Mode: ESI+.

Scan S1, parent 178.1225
88.0217 1; 91.0542 16 C7H7+ (C4H9NO lost); 92.0574 2; 95.0856 1; 111.0554 1
119.0491 46 C8H7O+ (C3H9N lost); 120.0524 6; 138.0661 1; 178.1225 100 precursor
Interpretation: Composition C11H16NO+; not identified further. Confidence 0.96. It comes off at 10.5 min.

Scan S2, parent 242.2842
85.1013 15 C6H13+; 86.1047 1; 106.9505 1; 107.9667 1; 184.8888 2
242.2843 100 precursor
Interpretation: Composition C16H36N+; not identified further. Likely class: Organonitrogen compounds. Confidence 0.99. It comes off at 10.6 min.

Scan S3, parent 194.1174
89.0598 3; 95.0490 4 C6H7O+ (C5H9NO lost); 95.0853 1; 97.0646 1; 107.0490 3 C7H7O+ (C4H9NO lost)
107.0855 1; 135.0440 53 C8H7O2+ (C3H9N lost); 135.0914 1; 136.0475 7; 136.0867 2
137.1323 3; 149.0595 1; 167.0706 4; 177.1637 3; 194.1173 100 precursor
Interpretation: Composition C11H16NO2+; not identified further. Confidence 1.00. It comes off at 10.5 min.
Possible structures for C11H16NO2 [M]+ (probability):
  0.09 (4-carboxyphenyl)methyl-trimethylazanium, C[N+](C)(C)Cc1ccc(C(=O)O)cc1
  0.05 C[N+](C)(C)CC(=O)c1ccc(O)cc1 (in silico)
  0.86 none of these

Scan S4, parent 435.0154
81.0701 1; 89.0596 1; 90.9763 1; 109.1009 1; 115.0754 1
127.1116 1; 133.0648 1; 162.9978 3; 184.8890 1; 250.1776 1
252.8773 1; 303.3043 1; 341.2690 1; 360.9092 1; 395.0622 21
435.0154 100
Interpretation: No confident match or formula. It comes off at 10.5 min.

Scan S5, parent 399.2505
83.0856 27 C6H11+; 87.0442 3; 89.0598 4; 98.9842 17 H4O4P+; 101.0961 34 C6H13O+
102.0994 3; 121.0649 5; 124.9995 7 C2H6O4P+; 133.0858 2; 143.0103 19 C2H8O5P+
165.0911 2; 199.0728 100 C6H16O5P+; 200.0765 9; 243.0989 2 C8H20O6P+; 271.1533 8
299.1611 38 C12H28O6P+; 300.1645 7; 320.2556 84; 324.3250 2; 340.3587 3
358.1496 2; 399.2489 5 precursor
Interpretation: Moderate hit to Tri(butoxyethyl)phosphate, CCCCOCCOP(=O)(OCCOCCCC)OCCOCCCC; C18H39O7P as [M+H]+. The formula is firmer than the structure. (Organic acids and derivatives / Organic phosphoric acids and derivatives). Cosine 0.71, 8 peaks. It comes off at 10.5 min.

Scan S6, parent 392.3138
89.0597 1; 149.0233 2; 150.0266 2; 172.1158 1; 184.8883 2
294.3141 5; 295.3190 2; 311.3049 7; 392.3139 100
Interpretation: Unknown. It comes off at 10.7 min.

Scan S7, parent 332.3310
91.0542 50 C7H7+; 92.0575 4; 105.0335 3; 119.0854 1; 191.1068 1
240.2685 27 C16H34N+ (C7H8 lost); 241.2718 6; 314.9832 2; 332.3307 100 precursor
Interpretation: [M]+ of C23H42N: Benzyl-dimethyl-tetradecylammonium, CCCCCCCCCCCCCC[N+](C)(C)Cc1ccccc1, or an isomer much like it. Likely class: Benzene and substituted derivatives. Confidence 0.95. It comes off at 10.5 min.
Possible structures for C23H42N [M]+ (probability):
  0.95 Benzyl-dimethyl-tetradecylammonium, CCCCCCCCCCCCCC[N+](C)(C)Cc1ccccc1
  0.05 none of these

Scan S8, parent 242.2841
85.1013 17 C6H13+; 86.1047 1; 90.9768 1; 100.1121 1 C6H14N+; 106.9508 1
107.9670 2; 184.8890 3; 242.2843 100 precursor
Interpretation: Composition C16H36N+; not identified further. Likely class: Organonitrogen compounds. Confidence 0.99. It comes off at 10.7 min.

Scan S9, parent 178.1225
88.0215 1; 91.0542 15 C7H7+ (C4H9NO lost); 92.0576 2; 119.0491 50 C8H7O+ (C3H9N lost); 120.0524 6
121.0758 1; 137.1073 1; 138.0659 1; 162.1027 2; 178.1224 100 precursor
Interpretation: Composition C11H16NO+; not identified further. Confidence 0.96. It comes off at 10.7 min.

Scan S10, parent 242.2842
83.0854 1; 85.1013 17 C6H13+; 86.1046 2; 106.9504 1; 107.9667 1
184.8886 2; 242.2841 100 precursor
Interpretation: Composition C16H36N+; not identified further. Likely class: Organonitrogen compounds. Confidence 0.99. It comes off at 10.5 min.

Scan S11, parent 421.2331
77.9714 1; 80.9480 10; 82.9452 1; 85.1014 2; 89.0599 4
90.9767 15; 95.0858 1; 99.1160 1; 109.1010 2; 133.0858 2
141.0891 1 C6H14NaO2+; 146.9818 37 C2H5NaO4P+; 158.9639 7; 195.1229 1; 203.0444 7 C6H13NaO4P+
210.9763 1; 216.9229 8; 221.0551 13 C6H15NaO5P+; 226.9517 5; 227.2003 16
228.2034 2; 321.1433 37 C12H27NaO6P+; 322.1482 7; 332.2940 1; 332.9932 3
405.0918 1; 407.0690 1; 421.2334 100 precursor
Interpretation: Level 3: C18H39O7P | [M+Na]+ | Tri(butoxyethyl)phosphate or isomer | C(C)CCOCCOP(=O)(OCCOCCCC)OCCOCCCC. Class: Organic phosphoric acids and derivatives. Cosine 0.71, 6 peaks. It comes off at 10.6 min.

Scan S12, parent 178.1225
88.0215 1; 91.0543 16 C7H7+ (C4H9NO lost); 119.0491 48 C8H7O+ (C3H9N lost); 120.0525 5; 150.0267 1
162.1023 1; 178.1225 100 precursor
Interpretation: Composition C11H16NO+; not identified further. Confidence 0.96. It comes off at 10.6 min.

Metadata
Acquired on: Q Exactive
Method: positive mode
Run type: blank
Data set: Marine DOM Hawaii K-Bay Survey
